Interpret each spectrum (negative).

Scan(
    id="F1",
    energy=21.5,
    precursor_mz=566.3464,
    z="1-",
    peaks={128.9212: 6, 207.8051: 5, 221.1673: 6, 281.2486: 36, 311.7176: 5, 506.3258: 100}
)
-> [M+HCOO]- of LPC 18:1, C26H52NO7P (rule-based lipid annotation). Observed at 182 s.
Annotated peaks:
  281.2486 = C18H33O2-
  506.3258 = C25H49NO7P-

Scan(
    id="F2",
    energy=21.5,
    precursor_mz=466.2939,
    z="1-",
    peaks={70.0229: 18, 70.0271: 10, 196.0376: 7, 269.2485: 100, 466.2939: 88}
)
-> [M-H]- of LPE 17:0, C22H46NO7P (rule-based lipid annotation). Observed at 189 s.
Annotated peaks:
  196.0376 = C5H11NO5P-
  269.2485 = C17H33O2-
  466.2939 = C22H45NO7P- (precursor)

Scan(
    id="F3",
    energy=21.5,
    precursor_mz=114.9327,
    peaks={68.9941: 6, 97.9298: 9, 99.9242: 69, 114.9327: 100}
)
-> Unknown. Observed at 324 s.

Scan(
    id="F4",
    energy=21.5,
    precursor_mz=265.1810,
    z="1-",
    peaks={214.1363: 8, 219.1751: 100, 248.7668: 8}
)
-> Composition C16H25O3-; not identified further. Observed at 203 s.
Annotated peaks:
  219.1751 = C15H23O-

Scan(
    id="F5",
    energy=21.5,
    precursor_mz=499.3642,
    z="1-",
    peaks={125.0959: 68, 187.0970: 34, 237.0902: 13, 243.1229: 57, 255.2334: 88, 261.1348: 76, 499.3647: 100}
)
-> Composition C28H51O7-; not identified further. Likely class: Glycerolipids. Observed at 368 s.
Annotated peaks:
  187.0970 = C9H15O4-
  243.1229 = C12H19O5-
  255.2334 = C16H31O2-
  261.1348 = C12H21O6-
  499.3647 = C28H51O7- (precursor)

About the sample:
Source: Solanum lycopersicum
Acquired on: Thermo Q Exactive Plus Orbitrap
Preparation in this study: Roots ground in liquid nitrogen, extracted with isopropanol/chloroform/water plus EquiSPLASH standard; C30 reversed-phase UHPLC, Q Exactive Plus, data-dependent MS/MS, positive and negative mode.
Sample metadata: method: C30 reversed phase, negative mode; strain: Moneymaker; treatment: hypoxia (48 h waterlogging); extract: isopropanol/chloroform/methanol lipid extraction; material: roots
Title: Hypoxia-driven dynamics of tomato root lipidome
